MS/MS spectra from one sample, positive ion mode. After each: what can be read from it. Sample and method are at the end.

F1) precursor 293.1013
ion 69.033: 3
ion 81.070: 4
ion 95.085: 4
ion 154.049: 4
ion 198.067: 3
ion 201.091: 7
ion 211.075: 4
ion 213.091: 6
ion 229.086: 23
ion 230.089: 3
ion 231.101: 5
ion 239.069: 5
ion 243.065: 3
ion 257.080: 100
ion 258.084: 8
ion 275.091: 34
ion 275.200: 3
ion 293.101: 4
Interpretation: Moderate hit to Altenuene, COc1cc(O)c2c(c1)C1=CC(O)C(O)CC1(C)OC2=O; C15H16O6 as [M+H]+. The formula is firmer than the structure. Eluted at 6 s.
Peaks:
  293.101 C15H17O6+ precursor
  275.091 C15H15O5+ (H2O lost)
  257.080 C15H13O4+ (2 H2O lost)
  239.069 C15H11O3+ (3 H2O lost)
  231.101 C14H15O3+ (CH2O3 lost)
  229.086 C14H13O3+ (CH2O2 + H2O lost)
  213.091 C14H13O2+ (CH4O4 lost)
  211.075 C14H11O2+ (CH6O4 lost)
  201.091 C13H13O2+ (C2H4O4 lost)
  69.033 C4H5O+

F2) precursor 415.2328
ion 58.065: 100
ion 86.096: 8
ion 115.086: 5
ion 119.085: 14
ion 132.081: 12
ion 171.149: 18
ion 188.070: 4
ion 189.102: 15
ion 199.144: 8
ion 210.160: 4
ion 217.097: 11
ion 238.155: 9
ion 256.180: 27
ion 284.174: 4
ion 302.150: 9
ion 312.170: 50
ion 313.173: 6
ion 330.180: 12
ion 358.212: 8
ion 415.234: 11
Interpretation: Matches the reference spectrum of Tentoxin. Formula C22H30N4O4, ion [M+H]+, structure CC(C)CC1NC(=O)C(C)N(C)C(=O)CNC(=O)C(=Cc2ccccc2)N(C)C1=O. A positional isomer or stereoisomer could give the same spectrum. Belongs to Organic acids and derivatives > Carboxylic acids and derivatives. Eluted at 6 s.
Peaks:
  415.234 C22H31N4O4+ precursor
  358.212 C20H28N3O3+ (C2H3NO lost)
  330.180 C18H24N3O3+ (C4H7NO lost)
  312.170 C18H22N3O2+ (C4H9NO2 lost)
  302.150 C16H20N3O3+ (C6H11NO lost)
  256.180 C16H22N3+ (C6H9NO4 lost)
  238.155 C12H20N3O2+ (C10H11NO2 lost)
  217.097 C12H13N2O2+ (C10H18N2O2 lost)
  210.160 C11H20N3O+
  199.144 C10H19N2O2+
  189.102 C11H13N2O+
  188.070 C11H10NO2+
  171.149 C9H19N2O+
  132.081 C9H10N+
  115.086 C5H11N2O+
  86.096 C5H12N+
  58.065 C3H8N+

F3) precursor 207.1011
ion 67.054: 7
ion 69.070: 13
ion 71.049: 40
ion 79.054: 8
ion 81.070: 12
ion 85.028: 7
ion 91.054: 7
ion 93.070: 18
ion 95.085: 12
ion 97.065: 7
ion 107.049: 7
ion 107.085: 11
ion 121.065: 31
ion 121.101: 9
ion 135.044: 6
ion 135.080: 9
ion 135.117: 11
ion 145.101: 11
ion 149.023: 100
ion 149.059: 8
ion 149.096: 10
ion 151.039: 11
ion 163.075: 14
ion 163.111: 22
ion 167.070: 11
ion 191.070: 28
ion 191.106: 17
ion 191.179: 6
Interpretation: Composition C12H15O3+; not identified further. Eluted at 6 s.
Peaks:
  191.070 C11H11O3+ (CH4 lost)
  167.070 C9H11O3+ (C3H4 lost)
  163.111 C11H15O+ (CO2 lost)
  163.075 C10H11O2+ (C2H4O lost)
  151.039 C8H7O3+ (C4H8 lost)
  149.096 C10H13O+ (C2H2O2 lost)
  149.059 C9H9O2+ (C3H6O lost)
  149.023 C8H5O3+ (C4H10 lost)
  145.101 C11H13+ (CH2O3 lost)
  135.117 C10H15+ (C2O3 lost)
  135.080 C9H11O+ (C3H4O2 lost)
  135.044 C8H7O2+ (C4H8O lost)
  121.065 C8H9O+ (C4H6O2 lost)
  107.085 C8H11+ (C4H4O3 lost)
  107.049 C7H7O+ (C5H8O2 lost)
  97.065 C6H9O+ (C6H6O2 lost)
  95.085 C7H11+ (C5H4O3 lost)
  93.070 C7H9+ (C5H6O3 lost)
  91.054 C7H7+ (C5H8O3 lost)
  85.028 C4H5O2+ (C8H10O lost)
  81.070 C6H9+ (C6H6O3 lost)
  79.054 C6H7+ (C6H8O3 lost)
  71.049 C4H7O+ (C8H8O2 lost)
  69.070 C5H9+ (C7H6O3 lost)
  67.054 C5H7+ (C7H8O3 lost)

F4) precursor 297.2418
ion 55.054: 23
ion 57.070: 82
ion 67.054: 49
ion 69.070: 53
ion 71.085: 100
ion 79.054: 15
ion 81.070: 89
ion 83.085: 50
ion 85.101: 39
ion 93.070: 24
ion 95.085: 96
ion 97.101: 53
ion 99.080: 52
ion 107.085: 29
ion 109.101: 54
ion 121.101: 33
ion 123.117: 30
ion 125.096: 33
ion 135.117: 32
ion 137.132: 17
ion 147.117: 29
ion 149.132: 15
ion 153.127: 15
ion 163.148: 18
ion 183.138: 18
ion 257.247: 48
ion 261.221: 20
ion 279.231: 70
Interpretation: Composition C18H33O3+; not identified further. Eluted at 6 s.
Peaks:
  279.231 C18H31O2+ (H2O lost)
  261.221 C18H29O+ (2 H2O lost)
  183.138 C11H19O2+ (C7H14O lost)
  163.148 C12H19+ (C6H14O3 lost)
  153.127 C10H17O+ (C8H16O2 lost)
  149.132 C11H17+ (C7H16O3 lost)
  147.117 C11H15+ (C7H18O3 lost)
  137.132 C10H17+ (C8H16O3 lost)
  135.117 C10H15+ (C8H18O3 lost)
  125.096 C8H13O+ (C10H20O2 lost)
  123.117 C9H15+ (C9H18O3 lost)
  109.101 C8H13+ (C10H20O3 lost)
  107.085 C8H11+ (C10H22O3 lost)
  99.080 C6H11O+ (C12H22O2 lost)
  97.101 C7H13+
  95.085 C7H11+
  93.070 C7H9+
  85.101 C6H13+
  83.085 C6H11+
  81.070 C6H9+
  79.054 C6H7+
  71.085 C5H11+
  69.070 C5H9+
  67.054 C5H7+
  57.070 C4H9+
  55.054 C4H7+

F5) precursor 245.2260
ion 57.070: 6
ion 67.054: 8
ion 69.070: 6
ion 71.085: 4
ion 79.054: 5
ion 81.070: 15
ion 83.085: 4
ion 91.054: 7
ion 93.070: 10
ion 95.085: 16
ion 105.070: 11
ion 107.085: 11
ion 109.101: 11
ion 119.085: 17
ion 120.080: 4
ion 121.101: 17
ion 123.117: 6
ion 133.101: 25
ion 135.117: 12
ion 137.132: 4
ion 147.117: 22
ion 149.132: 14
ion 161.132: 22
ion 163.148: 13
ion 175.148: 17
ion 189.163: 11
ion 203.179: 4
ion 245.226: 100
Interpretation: Formula only (level 4): ion C18H29+; adduct uncertain. Eluted at 7 s.
Peaks:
  245.226 C18H29+ precursor
  203.179 C15H23+ (C3H6 lost)
  189.163 C14H21+ (C4H8 lost)
  175.148 C13H19+ (C5H10 lost)
  163.148 C12H19+ (C6H10 lost)
  161.132 C12H17+ (C6H12 lost)
  149.132 C11H17+ (C7H12 lost)
  147.117 C11H15+ (C7H14 lost)
  137.132 C10H17+ (C8H12 lost)
  135.117 C10H15+ (C8H14 lost)
  133.101 C10H13+ (C8H16 lost)
  123.117 C9H15+ (C9H14 lost)
  119.085 C9H11+ (C9H18 lost)
  109.101 C8H13+ (C10H16 lost)
  107.085 C8H11+ (C10H18 lost)
  105.070 C8H9+ (C10H20 lost)
  95.085 C7H11+ (C11H18 lost)
  93.070 C7H9+ (C11H20 lost)
  91.054 C7H7+ (C11H22 lost)
  83.085 C6H11+ (C12H18 lost)
  81.070 C6H9+ (C12H20 lost)
  79.054 C6H7+ (C12H22 lost)
  71.085 C5H11+ (C13H18 lost)
  69.070 C5H9+ (C13H20 lost)
  67.054 C5H7+ (C13H22 lost)
  57.070 C4H9+ (C14H20 lost)

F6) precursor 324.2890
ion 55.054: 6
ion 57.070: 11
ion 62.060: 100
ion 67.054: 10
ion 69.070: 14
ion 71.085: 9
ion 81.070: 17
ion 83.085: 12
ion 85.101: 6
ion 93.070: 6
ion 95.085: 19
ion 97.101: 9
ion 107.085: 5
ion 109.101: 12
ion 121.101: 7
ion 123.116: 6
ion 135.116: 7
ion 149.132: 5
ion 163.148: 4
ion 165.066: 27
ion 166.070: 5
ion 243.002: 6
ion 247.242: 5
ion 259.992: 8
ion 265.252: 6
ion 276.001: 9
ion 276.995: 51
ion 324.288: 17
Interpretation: Lipid: NAE 18:2 (C20H37NO2, [M+H]+). The chain is known only by its carbons and double bonds. Eluted at 7 s.
Peaks:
  324.288 C20H38NO2+ precursor
  265.252 C18H33O+ (C2H5NO lost)
  247.242 C18H31+ (C2H7NO2 lost)
  163.148 C12H19+ (C8H19NO2 lost)
  149.132 C11H17+ (C9H21NO2 lost)
  135.116 C10H15+ (C10H23NO2 lost)
  123.116 C9H15+
  109.101 C8H13+
  107.085 C8H11+
  97.101 C7H13+
  95.085 C7H11+
  93.070 C7H9+
  85.101 C6H13+
  83.085 C6H11+
  81.070 C6H9+
  71.085 C5H11+
  69.070 C5H9+
  67.054 C5H7+
  62.060 C2H8NO+
  57.070 C4H9+
  55.054 C4H7+

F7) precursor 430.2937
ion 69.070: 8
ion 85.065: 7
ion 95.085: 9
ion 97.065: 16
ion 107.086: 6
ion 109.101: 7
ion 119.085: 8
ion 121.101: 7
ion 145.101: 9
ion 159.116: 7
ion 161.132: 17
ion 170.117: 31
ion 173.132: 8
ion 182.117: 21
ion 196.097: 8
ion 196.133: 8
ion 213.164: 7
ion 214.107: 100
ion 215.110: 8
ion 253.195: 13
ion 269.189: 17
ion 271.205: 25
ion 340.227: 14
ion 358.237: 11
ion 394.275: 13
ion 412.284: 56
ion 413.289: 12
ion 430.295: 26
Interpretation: Level 3: C26H39NO4 | [M+H]+ | Cn1c(O)c(C(=O)C2C3C(C)CC(C)CC3C=CC2C2(C)OC2C)c(O)c1C(C)CC or isomer. Eluted at 7 s.
Peaks:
  430.295 C26H40NO4+ precursor
  412.284 C26H38NO3+ (H2O lost)
  358.237 C22H32NO3+ (C4H8O lost)
  340.227 C22H30NO2+ (C4H10O2 lost)
  214.107 C10H16NO4+
  213.164 C16H21+
  196.133 C11H18NO2+
  196.097 C10H14NO3+
  182.117 C10H16NO2+
  170.117 C9H16NO2+
  161.132 C12H17+
  159.116 C12H15+
  145.101 C11H13+
  119.085 C9H11+
  109.101 C8H13+
  107.086 C8H11+
  97.065 C6H9O+
  95.085 C7H11+
  69.070 C5H9+

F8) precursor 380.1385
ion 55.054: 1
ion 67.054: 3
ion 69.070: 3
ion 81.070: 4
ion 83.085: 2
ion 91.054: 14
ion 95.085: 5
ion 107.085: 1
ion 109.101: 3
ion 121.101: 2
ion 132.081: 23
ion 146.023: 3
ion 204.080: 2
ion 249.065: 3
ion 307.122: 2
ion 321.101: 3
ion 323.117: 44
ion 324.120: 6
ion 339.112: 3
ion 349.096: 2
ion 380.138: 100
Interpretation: [M+H]+ of C24H17N3O2. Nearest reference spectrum Benzomalvin B, CN1C(=O)c2ccccc2-n2c(nc3ccccc3c2=O)C1=Cc1ccccc1; the fit is partial, so an isomer is as likely. Eluted at 8 s.
Peaks:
  380.138 C24H18N3O2+ precursor
  349.096 C23H13N2O2+ (CH5N lost)
  339.112 C22H15N2O2+ (C2H3N lost)
  323.117 C22H15N2O+ (C2H3NO lost)
  321.101 C22H13N2O+ (C2H5NO lost)
  307.122 C22H15N2+ (C2H3NO2 lost)
  249.065 C15H9N2O2+ (C9H9N lost)
  204.080 C15H10N+ (C9H8N2O2 lost)
  132.081 C9H10N+
  91.054 C7H7+

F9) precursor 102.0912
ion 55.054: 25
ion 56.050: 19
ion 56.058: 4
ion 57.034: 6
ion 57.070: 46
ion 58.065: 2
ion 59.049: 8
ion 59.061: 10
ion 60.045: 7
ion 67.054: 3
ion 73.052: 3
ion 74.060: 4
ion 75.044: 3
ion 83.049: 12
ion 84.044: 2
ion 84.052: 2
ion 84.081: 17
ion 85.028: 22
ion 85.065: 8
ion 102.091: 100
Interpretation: Composition C5H12NO+; not identified further. Eluted at 8 s.
Peaks:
  102.091 C5H12NO+ precursor
  85.065 C5H9O+ (NH3 lost)
  84.081 C5H10N+ (H2O lost)
  74.060 C3H8NO+ (C2H4 lost)
  67.054 C5H7+ (H2O + NH3 lost)
  60.045 C2H6NO+ (C3H6 lost)
  59.049 C3H7O+ (C2H5N lost)
  58.065 C3H8N+ (C2H4O lost)
  57.070 C4H9+ (CH3NO lost)
  57.034 C3H5O+ (C2H7N lost)
  56.050 C3H6N+ (C2H6O lost)
  55.054 C4H7+ (CH5NO lost)

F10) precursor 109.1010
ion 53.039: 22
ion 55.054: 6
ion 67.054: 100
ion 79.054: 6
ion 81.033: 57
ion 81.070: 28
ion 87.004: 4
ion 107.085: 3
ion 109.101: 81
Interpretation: Composition C8H13+; not identified further. May be an in-source fragment. Eluted at 8 s.
Peaks:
  109.101 C8H13+ precursor
  81.070 C6H9+ (C2H4 lost)
  79.054 C6H7+ (C2H6 lost)
  67.054 C5H7+ (C3H6 lost)
  55.054 C4H7+ (C4H6 lost)
  53.039 C4H5+ (C4H8 lost)

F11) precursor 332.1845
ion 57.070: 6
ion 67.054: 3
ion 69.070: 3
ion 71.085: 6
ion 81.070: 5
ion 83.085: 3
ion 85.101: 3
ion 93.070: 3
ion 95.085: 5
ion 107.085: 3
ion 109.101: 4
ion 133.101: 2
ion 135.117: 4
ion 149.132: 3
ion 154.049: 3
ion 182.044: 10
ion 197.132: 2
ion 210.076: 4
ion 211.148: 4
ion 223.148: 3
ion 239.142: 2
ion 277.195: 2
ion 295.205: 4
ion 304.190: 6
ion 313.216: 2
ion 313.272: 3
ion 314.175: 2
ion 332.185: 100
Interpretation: Composition C19H26NO4+; not identified further. Eluted at 8 s.
Peaks:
  332.185 C19H26NO4+ precursor
  314.175 C19H24NO3+ (H2O lost)
  304.190 C18H26NO3+ (CO lost)
  239.142 C17H19O+ (C2H7NO3 lost)
  223.148 C17H19+ (C2H7NO4 lost)
  211.148 C16H19+ (C3H7NO4 lost)
  210.076 C10H12NO4+ (C9H14 lost)
  197.132 C15H17+ (C4H9NO4 lost)
  182.044 C8H8NO4+ (C11H18 lost)
  154.049 C7H8NO3+ (C12H18O lost)
  149.132 C11H17+ (C8H9NO4 lost)
  135.117 C10H15+ (C9H11NO4 lost)
  133.101 C10H13+ (C9H13NO4 lost)
  109.101 C8H13+
  107.085 C8H11+
  95.085 C7H11+
  93.070 C7H9+
  85.101 C6H13+
  83.085 C6H11+
  81.070 C6H9+
  71.085 C5H11+
  69.070 C5H9+
  67.054 C5H7+
  57.070 C4H9+

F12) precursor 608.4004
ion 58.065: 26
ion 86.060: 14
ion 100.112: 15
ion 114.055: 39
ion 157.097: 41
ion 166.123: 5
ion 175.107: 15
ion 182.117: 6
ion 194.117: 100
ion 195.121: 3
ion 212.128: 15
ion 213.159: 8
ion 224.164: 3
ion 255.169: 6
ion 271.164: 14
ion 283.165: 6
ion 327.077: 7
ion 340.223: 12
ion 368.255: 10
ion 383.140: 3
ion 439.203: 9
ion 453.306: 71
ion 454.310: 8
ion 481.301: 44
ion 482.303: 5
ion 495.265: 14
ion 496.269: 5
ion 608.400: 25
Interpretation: Ion C31H54N5O7+, likely [M+H]+ of C31H53N5O7; structure open. Eluted at 8 s.
Peaks:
  608.400 C31H54N5O7+ precursor
  481.301 C24H41N4O6+ (C7H13NO lost)
  453.306 C23H41N4O5+ (C8H13NO2 lost)
  340.223 C17H30N3O4+
  283.165 C14H23N2O4+
  255.169 C13H23N2O3+
  213.159 C11H21N2O2+
  212.128 C11H18NO3+
  194.117 C11H16NO2+
  182.117 C10H16NO2+
  175.107 C7H15N2O3+
  166.123 C10H16NO+
  157.097 C7H13N2O2+
  114.055 C5H8NO2+
  100.112 C6H14N+
  86.060 C4H8NO+
  58.065 C3H8N+
Chance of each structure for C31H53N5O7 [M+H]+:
  0.07 CCC(C)C1NC(=O)C2CCCN2C(=O)C(C(C)CC)OC(=O)CCNC(=O)C(C)N(C)C(=O)C(C(C)CC)N(C)C1=O
  0.06 CCC(C)C1N=C(O)C2CCCN2C(=O)C(CC(C)C)OC(=O)CCN=C(O)C(C)N(C)C(=O)C(C(C)CC)N(C)C1=O
  0.87 none of these

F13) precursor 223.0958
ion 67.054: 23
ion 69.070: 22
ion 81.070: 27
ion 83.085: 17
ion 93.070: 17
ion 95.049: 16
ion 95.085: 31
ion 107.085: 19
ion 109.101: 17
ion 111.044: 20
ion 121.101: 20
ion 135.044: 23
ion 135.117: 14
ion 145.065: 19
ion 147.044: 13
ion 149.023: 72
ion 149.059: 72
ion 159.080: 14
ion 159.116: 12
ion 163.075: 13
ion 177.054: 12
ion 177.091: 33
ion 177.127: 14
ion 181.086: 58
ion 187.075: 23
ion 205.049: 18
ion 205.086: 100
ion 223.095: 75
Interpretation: Composition C12H15O4+; not identified further. Eluted at 9 s.
Peaks:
  223.095 C12H15O4+ precursor
  205.086 C12H13O3+ (H2O lost)
  187.075 C12H11O2+ (2 H2O lost)
  181.086 C10H13O3+ (C2H2O lost)
  177.091 C11H13O2+ (CH2O2 lost)
  177.054 C10H9O3+ (C2H6O lost)
  163.075 C10H11O2+ (C2H4O2 lost)
  159.080 C11H11O+ (CH2O2 + H2O lost)
  149.059 C9H9O2+ (C3H6O2 lost)
  149.023 C8H5O3+ (C4H10O lost)
  147.044 C9H7O2+ (C3H8O2 lost)
  145.065 C10H9O+ (C2H6O3 lost)
  135.117 C10H15+ (C2O4 lost)
  135.044 C8H7O2+ (C4H8O2 lost)
  111.044 C6H7O2+ (C6H8O2 lost)
  109.101 C8H13+ (C4H2O4 lost)
  107.085 C8H11+ (C4H4O4 lost)
  95.085 C7H11+ (C5H4O4 lost)
  95.049 C6H7O+ (C6H8O3 lost)
  93.070 C7H9+ (C5H6O4 lost)
  83.085 C6H11+ (C6H4O4 lost)
  81.070 C6H9+ (C6H6O4 lost)
  69.070 C5H9+ (C7H6O4 lost)
  67.054 C5H7+ (C7H8O4 lost)

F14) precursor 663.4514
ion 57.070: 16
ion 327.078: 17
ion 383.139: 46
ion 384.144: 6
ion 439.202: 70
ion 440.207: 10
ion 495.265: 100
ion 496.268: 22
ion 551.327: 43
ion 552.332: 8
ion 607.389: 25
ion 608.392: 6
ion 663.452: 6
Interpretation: C42H63O4P, seen as [M+H]+. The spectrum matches Tris(2,4-di-tert-butylphenyl)phosphate, CC(C)(C)c1ccc(OP(=O)(Oc2ccc(C(C)(C)C)cc2C(C)(C)C)Oc2ccc(C(C)(C)C)cc2C(C)(C)C)c(C(C)(C)C)c1 (MSI level 2). Eluted at 9 s.
Peaks:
  663.452 C42H64O4P+ precursor
  607.389 C38H56O4P+ (C4H8 lost)
  551.327 C34H48O4P+ (C8H16 lost)
  495.265 C30H40O4P+ (C12H24 lost)
  439.202 C26H32O4P+
  383.139 C22H24O4P+
  327.078 C18H16O4P+

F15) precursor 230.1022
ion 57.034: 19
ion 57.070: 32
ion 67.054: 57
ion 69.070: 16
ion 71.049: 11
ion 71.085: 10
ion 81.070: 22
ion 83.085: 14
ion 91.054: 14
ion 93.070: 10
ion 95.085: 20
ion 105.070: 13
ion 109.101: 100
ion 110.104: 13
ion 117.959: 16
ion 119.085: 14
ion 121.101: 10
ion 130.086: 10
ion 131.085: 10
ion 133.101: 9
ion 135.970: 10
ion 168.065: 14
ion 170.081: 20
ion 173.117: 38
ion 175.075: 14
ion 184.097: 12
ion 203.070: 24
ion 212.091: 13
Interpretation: Composition C10H16NO5+; not identified further. Eluted at 9 s.
Peaks:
  212.091 C10H14NO4+ (H2O lost)
  184.097 C9H14NO3+ (CH2O2 lost)
  170.081 C8H12NO3+ (C2H4O2 lost)
  168.065 C8H10NO3+ (C2H6O2 lost)
  130.086 C6H12NO2+ (C4H4O3 lost)
  119.085 C9H11+ (CH5NO5 lost)
  109.101 C8H13+ (C2H3NO5 lost)
  105.070 C8H9+ (C2H7NO5 lost)
  95.085 C7H11+ (C3H5NO5 lost)
  93.070 C7H9+ (C3H7NO5 lost)
  91.054 C7H7+ (C3H9NO5 lost)
  83.085 C6H11+ (C4H5NO5 lost)
  81.070 C6H9+ (C4H7NO5 lost)
  71.085 C5H11+ (C5H5NO5 lost)
  71.049 C4H7O+ (C6H9NO4 lost)
  69.070 C5H9+ (C5H7NO5 lost)
  67.054 C5H7+ (C5H9NO5 lost)
  57.070 C4H9+ (C6H7NO5 lost)
  57.034 C3H5O+ (C7H11NO4 lost)

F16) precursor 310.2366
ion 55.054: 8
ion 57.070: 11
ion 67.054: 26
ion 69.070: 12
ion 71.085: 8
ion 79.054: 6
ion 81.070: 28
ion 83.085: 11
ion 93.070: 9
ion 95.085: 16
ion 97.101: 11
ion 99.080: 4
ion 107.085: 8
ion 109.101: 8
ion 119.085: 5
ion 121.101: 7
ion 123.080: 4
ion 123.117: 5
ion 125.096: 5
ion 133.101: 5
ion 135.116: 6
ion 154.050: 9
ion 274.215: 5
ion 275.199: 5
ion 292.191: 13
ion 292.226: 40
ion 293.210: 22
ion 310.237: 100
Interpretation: Composition C18H32NO3+; not identified further. Eluted at 10 s.
Peaks:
  310.237 C18H32NO3+ precursor
  293.210 C18H29O3+ (NH3 lost)
  292.226 C18H30NO2+ (H2O lost)
  275.199 C18H27O2+ (H2O + NH3 lost)
  274.215 C18H28NO+ (2 H2O lost)
  154.050 C7H8NO3+ (C11H24 lost)
  135.116 C10H15+ (C8H17NO3 lost)
  133.101 C10H13+ (C8H19NO3 lost)
  125.096 C8H13O+ (C10H19NO2 lost)
  123.117 C9H15+ (C9H17NO3 lost)
  123.080 C8H11O+ (C10H21NO2 lost)
  119.085 C9H11+ (C9H21NO3 lost)
  109.101 C8H13+
  107.085 C8H11+
  99.080 C6H11O+
  97.101 C7H13+
  95.085 C7H11+
  93.070 C7H9+
  83.085 C6H11+
  81.070 C6H9+
  79.054 C6H7+
  71.085 C5H11+
  69.070 C5H9+
  67.054 C5H7+
  57.070 C4H9+
  55.054 C4H7+

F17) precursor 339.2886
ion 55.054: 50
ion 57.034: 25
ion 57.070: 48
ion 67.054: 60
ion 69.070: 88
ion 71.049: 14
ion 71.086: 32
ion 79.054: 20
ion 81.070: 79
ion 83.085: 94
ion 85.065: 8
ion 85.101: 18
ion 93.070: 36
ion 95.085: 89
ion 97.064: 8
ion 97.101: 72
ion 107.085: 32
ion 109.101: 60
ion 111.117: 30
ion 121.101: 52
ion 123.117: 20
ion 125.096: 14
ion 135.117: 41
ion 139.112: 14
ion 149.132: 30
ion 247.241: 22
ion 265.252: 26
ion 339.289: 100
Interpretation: Ion C21H39O3+, likely [M+H-H2O]+ of C21H40O4; structure open. Likely class: Glycerolipids. Eluted at 10 s.
Peaks:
  339.289 C21H39O3+ precursor
  265.252 C18H33O+ (C3H6O2 lost)
  247.241 C18H31+ (C3H8O3 lost)
  149.132 C11H17+ (C10H22O3 lost)
  139.112 C9H15O+
  135.117 C10H15+
  125.096 C8H13O+
  123.117 C9H15+
  111.117 C8H15+
  109.101 C8H13+
  107.085 C8H11+
  97.101 C7H13+
  97.064 C6H9O+
  95.085 C7H11+
  93.070 C7H9+
  85.101 C6H13+
  85.065 C5H9O+
  83.085 C6H11+
  81.070 C6H9+
  79.054 C6H7+
  71.086 C5H11+
  71.049 C4H7O+
  69.070 C5H9+
  67.054 C5H7+
  57.070 C4H9+
  57.034 C3H5O+
  55.054 C4H7+

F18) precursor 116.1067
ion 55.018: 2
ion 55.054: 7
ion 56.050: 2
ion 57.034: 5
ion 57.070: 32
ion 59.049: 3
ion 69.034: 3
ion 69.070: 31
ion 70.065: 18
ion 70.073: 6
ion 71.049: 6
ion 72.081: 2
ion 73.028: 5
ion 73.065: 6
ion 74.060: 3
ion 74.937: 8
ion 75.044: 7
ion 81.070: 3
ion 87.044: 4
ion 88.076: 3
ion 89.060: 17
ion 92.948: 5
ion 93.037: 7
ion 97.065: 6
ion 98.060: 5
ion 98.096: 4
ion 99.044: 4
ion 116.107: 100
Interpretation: Composition C6H14NO+; not identified further. Eluted at 11 s.
Peaks:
  116.107 C6H14NO+ precursor
  98.096 C6H12N+ (H2O lost)
  88.076 C4H10NO+ (C2H4 lost)
  81.070 C6H9+ (H2O + NH3 lost)
  74.060 C3H8NO+ (C3H6 lost)
  73.065 C4H9O+ (C2H5N lost)
  72.081 C4H10N+ (C2H4O lost)
  71.049 C4H7O+ (C2H7N lost)
  70.065 C4H8N+ (C2H6O lost)
  69.070 C5H9+ (CH5NO lost)
  59.049 C3H7O+ (C3H7N lost)
  57.070 C4H9+ (C2H5NO lost)
  57.034 C3H5O+ (C3H9N lost)
  56.050 C3H6N+ (C3H8O lost)
  55.054 C4H7+ (C2H7NO lost)
  55.018 C3H3O+ (C3H11N lost)

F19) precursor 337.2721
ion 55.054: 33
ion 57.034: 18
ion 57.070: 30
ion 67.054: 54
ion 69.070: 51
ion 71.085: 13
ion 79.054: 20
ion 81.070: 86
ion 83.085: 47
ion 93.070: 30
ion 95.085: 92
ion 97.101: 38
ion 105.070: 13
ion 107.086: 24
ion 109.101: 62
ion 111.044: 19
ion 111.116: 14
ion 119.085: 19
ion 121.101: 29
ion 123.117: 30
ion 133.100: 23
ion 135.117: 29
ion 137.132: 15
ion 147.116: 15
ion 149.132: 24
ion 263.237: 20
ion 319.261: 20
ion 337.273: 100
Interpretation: Composition C21H37O3+; not identified further. Eluted at 12 s.
Peaks:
  337.273 C21H37O3+ precursor
  263.237 C18H31O+ (C3H6O2 lost)
  149.132 C11H17+ (C10H20O3 lost)
  147.116 C11H15+ (C10H22O3 lost)
  137.132 C10H17+
  135.117 C10H15+
  133.100 C10H13+
  123.117 C9H15+
  119.085 C9H11+
  111.116 C8H15+
  111.044 C6H7O2+
  109.101 C8H13+
  107.086 C8H11+
  105.070 C8H9+
  97.101 C7H13+
  95.085 C7H11+
  93.070 C7H9+
  83.085 C6H11+
  81.070 C6H9+
  79.054 C6H7+
  71.085 C5H11+
  69.070 C5H9+
  67.054 C5H7+
  57.070 C4H9+
  57.034 C3H5O+
  55.054 C4H7+

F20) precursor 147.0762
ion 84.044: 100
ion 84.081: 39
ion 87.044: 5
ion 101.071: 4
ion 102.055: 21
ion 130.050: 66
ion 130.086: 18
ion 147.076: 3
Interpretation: [M+H]+ of Glutamine (C5H10N2O3); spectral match. C(=O)(O)C(N)CCC(=N)O. Eluted at 15 s.
Peaks:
  147.076 C5H11N2O3+ precursor
  130.050 C5H8NO3+ (NH3 lost)
  102.055 C4H8NO2+ (CH3NO lost)
  101.071 C4H9N2O+ (CH2O2 lost)
  84.044 C4H6NO+ (CH5NO2 lost)

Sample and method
Species: Alternaria
Mass spectrometer: Q Exactive
Study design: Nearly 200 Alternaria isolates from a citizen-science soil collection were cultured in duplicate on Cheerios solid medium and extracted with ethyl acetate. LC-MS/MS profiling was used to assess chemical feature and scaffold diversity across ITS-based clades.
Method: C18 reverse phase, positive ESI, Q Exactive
Extract: ethyl acetate
Material: fungal culture extract
Time: 3 weeks
Dataset: Chemical and Genetic Fungal Diversity
Tags: LCMS, ALTERNARIA
Repository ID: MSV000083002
